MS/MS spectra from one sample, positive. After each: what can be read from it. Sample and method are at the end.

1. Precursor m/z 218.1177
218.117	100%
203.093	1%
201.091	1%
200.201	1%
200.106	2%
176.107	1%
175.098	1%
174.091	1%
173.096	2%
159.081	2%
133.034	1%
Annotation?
Ion formula C13H16NO2+; adduct and structure open. Estimated probability 0.99. RT 3.4 min.
Peaks:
  159.081 C11H11O+ loss of C2H5NO
  173.096 C12H13O+ loss of CH3NO
  174.091 C11H12NO+ loss of C2H4O
  176.107 C11H14NO+ loss of C2H2O
  200.106 C13H14NO+ loss of H2O
  201.091 C13H13O2+ loss of NH3
  218.117 C13H16NO2+ precursor

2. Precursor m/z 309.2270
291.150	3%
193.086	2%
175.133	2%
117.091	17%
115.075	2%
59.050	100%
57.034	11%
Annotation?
C15H33O6+; most likely C15H32O6 as [M+H]+. No structure assigned. Class: Organooxygen compounds. Estimated probability 0.98. RT 3.5 min.
Structure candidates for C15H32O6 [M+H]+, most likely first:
  PPG (5), CC(O)COC(C)COC(C)COC(C)COC(C)CO, p=0.28
  CC(O)COCC(C)OC(C)COCC(C)OC(C)CO, p=0.08
  CC(O)COC(C)COCC(C)OCC(C)OCC(C)O, p=0.04
  OCCCOCCCOCCCOCCCOCCCO, p=0.03
  none of these, p=0.57
Peaks:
  57.034 C3H5O+
  59.050 C3H7O+
  117.091 C6H13O2+

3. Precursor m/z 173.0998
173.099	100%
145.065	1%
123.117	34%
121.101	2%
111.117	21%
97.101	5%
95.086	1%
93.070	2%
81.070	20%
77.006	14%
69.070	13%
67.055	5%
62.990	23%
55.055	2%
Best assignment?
Ion formula C9H17OS+; adduct and structure open. Estimated probability 0.99. RT 3.5 min.
Peaks:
  55.055 C4H7+
  62.990 CH3OS+
  67.055 C5H7+
  69.070 C5H9+
  77.006 C2H5OS+ loss of C7H12
  81.070 C6H9+ loss of C3H8OS
  93.070 C7H9+ loss of C2H8OS
  95.086 C7H11+ loss of C2H6OS
  97.101 C7H13+ loss of C2H4OS
  111.117 C8H15+ loss of CH2OS
  121.101 C9H13+ loss of H4OS
  123.117 C9H15+ loss of H2OS
  173.099 C9H17OS+ precursor

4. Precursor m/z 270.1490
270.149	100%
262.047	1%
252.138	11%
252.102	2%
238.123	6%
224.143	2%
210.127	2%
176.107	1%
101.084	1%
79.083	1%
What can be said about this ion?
C17H20NO2+; most likely C17H19NO2 as [M+H]+. No structure assigned. Estimated probability 0.70. RT 3.5 min.
Peaks:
  176.107 C11H14NO+ loss of C6H6O
  210.127 C15H16N+ loss of C2H4O2
  224.143 C16H18N+ loss of CH2O2
  238.123 C16H16NO+ loss of CH4O
  252.138 C17H18NO+ loss of H2O
  270.149 C17H20NO2+ precursor

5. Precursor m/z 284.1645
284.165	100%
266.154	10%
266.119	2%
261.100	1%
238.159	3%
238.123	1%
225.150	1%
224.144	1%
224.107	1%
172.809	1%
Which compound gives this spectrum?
Ion formula C18H22NO2+; adduct and structure open. Estimated probability 1.00. RT 3.5 min.
Peaks:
  224.107 C15H14NO+ loss of C3H8O
  224.144 C16H18N+ loss of C2H4O2
  238.123 C16H16NO+ loss of C2H6O
  238.159 C17H20N+ loss of CH2O2
  266.154 C18H20NO+ loss of H2O
  284.165 C18H22NO2+ precursor

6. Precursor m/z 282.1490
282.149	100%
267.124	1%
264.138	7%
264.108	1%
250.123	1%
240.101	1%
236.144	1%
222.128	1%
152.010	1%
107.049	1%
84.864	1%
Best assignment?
C18H20NO2+; most likely C18H19NO2 as [M+H]+. No structure assigned. Estimated probability 0.79. RT 3.5 min.
Structure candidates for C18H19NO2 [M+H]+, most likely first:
  isbogrel, O=C(O)CCCCC=C(c1ccccc1)c1cccnc1, p=0.18
  CC12CC(=O)C3=C(CCCC3=O)N1CCc1ccccc12, p=0.12
  none of these, p=0.70
Peaks:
  107.049 C7H7O+
  222.128 C16H16N+ loss of C2H4O2
  236.144 C17H18N+ loss of CH2O2
  240.101 C15H14NO2+ loss of C3H6
  250.123 C17H16NO+ loss of CH4O
  264.138 C18H18NO+ loss of H2O
  282.149 C18H20NO2+ precursor

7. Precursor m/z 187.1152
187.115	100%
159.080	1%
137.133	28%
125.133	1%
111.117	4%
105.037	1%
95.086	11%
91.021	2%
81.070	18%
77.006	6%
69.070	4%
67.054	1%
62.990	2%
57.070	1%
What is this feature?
Ion formula C10H19OS+; adduct and structure open. Estimated probability 0.99. RT 3.5 min.
Peaks:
  62.990 CH3OS+
  67.054 C5H7+
  69.070 C5H9+
  77.006 C2H5OS+
  81.070 C6H9+
  91.021 C3H7OS+ loss of C7H12
  95.086 C7H11+ loss of C3H8OS
  105.037 C4H9OS+ loss of C6H10
  111.117 C8H15+ loss of C2H4OS
  125.133 C9H17+ loss of CH2OS
  137.133 C10H17+ loss of H2OS
  187.115 C10H19OS+ precursor

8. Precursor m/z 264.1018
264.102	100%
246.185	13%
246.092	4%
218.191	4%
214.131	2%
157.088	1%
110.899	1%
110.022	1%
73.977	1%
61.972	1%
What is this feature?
Unassigned. RT 3.5 min.

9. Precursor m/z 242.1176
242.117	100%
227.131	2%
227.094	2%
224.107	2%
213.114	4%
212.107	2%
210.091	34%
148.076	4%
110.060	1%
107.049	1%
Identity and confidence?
C15H16NO2+; most likely C15H15NO2 as [M+H]+. No structure assigned. Estimated probability 0.92. RT 3.6 min.
Peaks:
  148.076 C9H10NO+ loss of C6H6O
  210.091 C14H12NO+ loss of CH4O
  212.107 C14H14NO+ loss of CH2O
  213.114 C14H15NO+•
  224.107 C15H14NO+ loss of H2O
  242.117 C15H16NO2+ precursor

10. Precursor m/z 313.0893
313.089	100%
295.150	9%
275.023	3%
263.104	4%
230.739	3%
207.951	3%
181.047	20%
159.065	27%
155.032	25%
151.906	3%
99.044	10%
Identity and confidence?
C12H18NaO8+; most likely C12H18O8 as [M+Na]+. No structure assigned. Estimated probability 0.97. RT 3.6 min.
Structure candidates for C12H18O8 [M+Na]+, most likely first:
  COC(=O)CCC(=O)OCCOC(=O)CCC(=O)OC, p=0.17
  2-(2-acetyloxypropanoyloxy)ethyl 2-acetyloxypropanoate, CC(=O)OC(C)C(=O)OCCOC(=O)C(C)OC(C)=O, p=0.11
  2,3-diacetyloxypropyl 2-acetyloxypropanoate, CC(=O)OCC(COC(=O)C(C)OC(C)=O)OC(C)=O, p=0.10
  2-(3-acetyloxypropanoyloxy)ethyl 3-acetyloxypropanoate, CC(=O)OCCC(=O)OCCOC(=O)CCOC(C)=O, p=0.09
  none of these, p=0.53
Peaks:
  99.044 C5H7O2+
  155.032 C5H8NaO4+
  159.065 C7H11O4+
  181.047 C7H10NaO4+
  313.089 C12H18NaO8+ precursor

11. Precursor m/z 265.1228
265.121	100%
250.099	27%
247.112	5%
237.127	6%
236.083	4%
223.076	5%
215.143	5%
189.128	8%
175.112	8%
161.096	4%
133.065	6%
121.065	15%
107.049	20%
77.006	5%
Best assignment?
Not annotated. RT 3.6 min.

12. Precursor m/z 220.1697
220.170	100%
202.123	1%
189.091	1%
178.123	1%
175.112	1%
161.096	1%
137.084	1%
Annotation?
C14H22NO+; most likely C14H21NO as [M+H]+. No structure assigned. Estimated probability 0.95. RT 3.6 min.
Structure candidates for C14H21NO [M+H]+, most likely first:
  Preclamol, CCCN1CCCC(c2cccc(O)c2)C1, p=0.28
  none of these, p=0.72
Peaks:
  137.084 C8H11NO+•
  161.096 C11H13O+ loss of C3H9N
  175.112 C12H15O+ loss of C2H7N
  178.123 C11H16NO+ loss of C3H6
  220.170 C14H22NO+ precursor

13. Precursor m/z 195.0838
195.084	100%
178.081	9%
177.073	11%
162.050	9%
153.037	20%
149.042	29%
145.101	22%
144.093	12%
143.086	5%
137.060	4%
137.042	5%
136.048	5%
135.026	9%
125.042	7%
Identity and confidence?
Ion formula C11H15OS+; adduct and structure open. Estimated probability 1.00. RT 3.7 min.
Peaks:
  125.042 C7H9S+ loss of C4H6O
  135.026 C8H7S+ loss of C3H8O
  137.042 C8H9S+ loss of C3H6O
  143.086 C11H11+ loss of H4OS
  144.093 C11H12+•
  145.101 C11H13+ loss of H2OS
  149.042 C9H9S+ loss of C2H6O
  153.037 C8H9OS+ loss of C3H6
  162.050 C10H10S+•
  177.073 C11H13S+ loss of H2O
  178.081 C11H14S+•
  195.084 C11H15OS+ precursor

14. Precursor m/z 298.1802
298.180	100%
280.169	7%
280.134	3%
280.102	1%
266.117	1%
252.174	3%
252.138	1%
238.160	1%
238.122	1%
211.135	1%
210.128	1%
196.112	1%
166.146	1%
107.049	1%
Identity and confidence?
Ion formula C19H24NO2+; adduct and structure open. Estimated probability 0.98. RT 3.7 min.
Structure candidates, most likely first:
  C=CCC1CCC(CC)(CC(=O)O)C2=NC3=CC=CCC3=C21 as [M+H]+, p=0.07
  CCCc1cccc2c3c([nH]c12)C(CCC)(CC(=O)O)OCC3 as [M+H-H2O]+, p=0.03
  none of these, p=0.90
Peaks:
  107.049 C7H7O+
  196.112 C14H14N+
  210.128 C15H16N+ loss of C4H8O2
  238.160 C17H20N+ loss of C2H4O2
  252.138 C17H18NO+ loss of C2H6O
  252.174 C18H22N+ loss of CH2O2
  280.169 C19H22NO+ loss of H2O
  298.180 C19H24NO2+ precursor

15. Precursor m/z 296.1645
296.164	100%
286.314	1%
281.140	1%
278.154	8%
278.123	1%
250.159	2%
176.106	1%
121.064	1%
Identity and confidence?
Ion formula C19H22NO2+; adduct and structure open. Estimated probability 1.00. RT 3.7 min.
Peaks:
  121.064 C8H9O+
  176.106 C11H14NO+
  250.159 C18H20N+ loss of CH2O2
  278.154 C19H20NO+ loss of H2O
  296.164 C19H22NO2+ precursor

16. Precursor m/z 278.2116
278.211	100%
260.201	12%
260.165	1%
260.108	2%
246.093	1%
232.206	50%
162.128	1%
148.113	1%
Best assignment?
C17H28NO2+; most likely C17H27NO2 as [M+H]+. No structure assigned. Estimated probability 0.95. RT 3.7 min.
Structure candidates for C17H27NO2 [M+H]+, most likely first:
  2-(octylamino)-3-phenylpropanoic acid, CCCCCCCCNC(Cc1ccccc1)C(=O)O, p=0.14
  2-methyl-2-[(6-methyl-2-pyridinyl)methyl]nonanoic acid, CCCCCCCC(C)(Cc1cccc(C)n1)C(=O)O, p=0.03
  none of these, p=0.83
Peaks:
  232.206 C16H26N+ loss of CH2O2
  260.201 C17H26NO+ loss of H2O
  278.211 C17H28NO2+ precursor

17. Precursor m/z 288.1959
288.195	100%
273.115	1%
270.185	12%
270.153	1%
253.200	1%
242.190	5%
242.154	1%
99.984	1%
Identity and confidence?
Ion formula C18H26NO2+; adduct and structure open. Estimated probability 1.00. RT 3.7 min.
Peaks:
  242.154 C16H20NO+ loss of C2H6O
  242.190 C17H24N+ loss of CH2O2
  270.185 C18H24NO+ loss of H2O
  288.195 C18H26NO2+ precursor

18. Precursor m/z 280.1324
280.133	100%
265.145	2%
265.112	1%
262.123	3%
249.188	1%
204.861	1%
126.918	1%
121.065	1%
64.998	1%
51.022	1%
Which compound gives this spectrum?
Unassigned. RT 3.8 min.

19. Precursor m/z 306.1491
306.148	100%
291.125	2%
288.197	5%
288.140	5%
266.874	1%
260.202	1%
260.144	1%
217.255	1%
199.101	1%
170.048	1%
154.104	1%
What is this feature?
No annotation. RT 3.8 min.

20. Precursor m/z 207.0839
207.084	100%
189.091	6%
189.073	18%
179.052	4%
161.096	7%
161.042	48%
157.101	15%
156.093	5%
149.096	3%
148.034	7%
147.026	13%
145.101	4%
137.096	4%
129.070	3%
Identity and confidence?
Ion formula C12H15OS+; adduct and structure open. Estimated probability 0.98. RT 3.8 min.
Peaks:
  129.070 C10H9+ loss of C2H6OS
  137.096 C9H13O+ loss of C3H2S
  145.101 C11H13+ loss of CH2OS
  147.026 C9H7S+ loss of C3H8O
  148.034 C9H8S+•
  149.096 C10H13O+ loss of C2H2S
  156.093 C12H12+•
  157.101 C12H13+ loss of H2OS
  161.042 C10H9S+ loss of C2H6O
  161.096 C11H13O+ loss of CH2S
  179.052 C10H11OS+ loss of C2H4
  189.073 C12H13S+ loss of H2O
  207.084 C12H15OS+ precursor

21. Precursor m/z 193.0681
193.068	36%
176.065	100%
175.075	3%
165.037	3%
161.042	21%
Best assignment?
Ion formula C11H13OS+; adduct and structure open. Estimated probability 0.96. RT 3.9 min.
Peaks:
  161.042 C10H9S+ loss of CH4O
  176.065 C11H12S+•
  193.068 C11H13OS+ precursor

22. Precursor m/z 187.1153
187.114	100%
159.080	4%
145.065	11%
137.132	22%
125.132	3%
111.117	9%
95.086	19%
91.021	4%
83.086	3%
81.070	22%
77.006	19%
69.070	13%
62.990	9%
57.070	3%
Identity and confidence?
Ion formula C10H19OS+; adduct and structure open. Estimated probability 0.99. RT 3.9 min.
Peaks:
  57.070 C4H9+
  62.990 CH3OS+
  69.070 C5H9+
  77.006 C2H5OS+
  81.070 C6H9+
  83.086 C6H11+
  91.021 C3H7OS+ loss of C7H12
  95.086 C7H11+ loss of C3H8OS
  111.117 C8H15+ loss of C2H4OS
  125.132 C9H17+ loss of CH2OS
  137.132 C10H17+ loss of H2OS
  187.114 C10H19OS+ precursor

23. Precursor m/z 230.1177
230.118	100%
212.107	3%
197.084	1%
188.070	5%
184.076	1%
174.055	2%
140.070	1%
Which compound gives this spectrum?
C14H16NO2+; most likely C14H15NO2 as [M+H]+. No structure assigned. Estimated probability 0.89. RT 3.9 min.
Structure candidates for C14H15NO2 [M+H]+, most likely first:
  2,3,3-trimethyl-2,5-dihydrofuro[3,2-c]quinolin-4-one, CC1Oc2c(c(O)nc3ccccc23)C1(C)C, p=0.42
  2,3,3-trimethyl-2,9-dihydrofuro[2,3-b]quinolin-4-one, CC1Oc2nc3ccccc3c(O)c2C1(C)C, p=0.15
  CC(C)Cc1cc(C(=O)O)c2ccccc2n1, p=0.03
  none of these, p=0.40
Peaks:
  140.070 C7H10NO2+ loss of C7H6
  174.055 C10H8NO2+ loss of C4H8
  184.076 C12H10NO+ loss of C2H6O
  188.070 C11H10NO2+ loss of C3H6
  197.084 C13H11NO+•
  212.107 C14H14NO+ loss of H2O
  230.118 C14H16NO2+ precursor

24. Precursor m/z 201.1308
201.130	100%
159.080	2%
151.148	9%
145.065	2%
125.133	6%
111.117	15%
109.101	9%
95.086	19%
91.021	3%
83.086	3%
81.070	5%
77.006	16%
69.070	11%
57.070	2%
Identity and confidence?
Ion formula C11H21OS+; adduct and structure open. Estimated probability 0.95. RT 4.0 min.
Peaks:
  57.070 C4H9+
  69.070 C5H9+
  77.006 C2H5OS+
  81.070 C6H9+
  83.086 C6H11+
  91.021 C3H7OS+
  95.086 C7H11+
  109.101 C8H13+ loss of C3H8OS
  111.117 C8H15+ loss of C3H6OS
  125.133 C9H17+ loss of C2H4OS
  151.148 C11H19+ loss of H2OS
  201.130 C11H21OS+ precursor

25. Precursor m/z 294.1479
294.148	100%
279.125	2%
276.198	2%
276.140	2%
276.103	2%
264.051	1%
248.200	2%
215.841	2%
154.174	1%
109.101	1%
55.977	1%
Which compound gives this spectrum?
Not annotated. RT 4.1 min.

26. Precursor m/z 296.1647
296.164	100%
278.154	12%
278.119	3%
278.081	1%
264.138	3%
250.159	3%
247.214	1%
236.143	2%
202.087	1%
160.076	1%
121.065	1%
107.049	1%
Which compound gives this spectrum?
Ion formula C19H22NO2+; adduct and structure open. Estimated probability 1.00. RT 4.1 min.
Peaks:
  107.049 C7H7O+
  121.065 C8H9O+
  160.076 C10H10NO+
  202.087 C12H12NO2+ loss of C7H10
  236.143 C17H18N+ loss of C2H4O2
  250.159 C18H20N+ loss of CH2O2
  264.138 C18H18NO+ loss of CH4O
  278.154 C19H20NO+ loss of H2O
  296.164 C19H22NO2+ precursor

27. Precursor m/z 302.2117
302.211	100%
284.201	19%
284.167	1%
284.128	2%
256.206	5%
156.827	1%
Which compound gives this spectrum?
C19H28NO2+; most likely C19H27NO2 as [M+H]+. No structure assigned. Estimated probability 0.90. RT 4.1 min.
Peaks:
  256.206 C18H26N+ loss of CH2O2
  284.201 C19H26NO+ loss of H2O
  302.211 C19H28NO2+ precursor

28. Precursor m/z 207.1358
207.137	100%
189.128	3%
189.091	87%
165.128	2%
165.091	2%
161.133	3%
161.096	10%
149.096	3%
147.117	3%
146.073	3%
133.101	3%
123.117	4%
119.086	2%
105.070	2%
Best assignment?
Unknown. RT 4.2 min.

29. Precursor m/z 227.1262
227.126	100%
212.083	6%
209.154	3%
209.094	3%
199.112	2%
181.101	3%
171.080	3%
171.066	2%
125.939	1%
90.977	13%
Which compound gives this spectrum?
No confident match or formula. RT 4.2 min.

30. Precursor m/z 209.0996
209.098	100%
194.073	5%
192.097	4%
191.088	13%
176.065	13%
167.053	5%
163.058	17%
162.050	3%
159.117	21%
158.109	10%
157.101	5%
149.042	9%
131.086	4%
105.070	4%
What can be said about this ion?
Unknown. RT 4.2 min.

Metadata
Source given for the study: environmental samples
MS platform: Q Exactive
Sample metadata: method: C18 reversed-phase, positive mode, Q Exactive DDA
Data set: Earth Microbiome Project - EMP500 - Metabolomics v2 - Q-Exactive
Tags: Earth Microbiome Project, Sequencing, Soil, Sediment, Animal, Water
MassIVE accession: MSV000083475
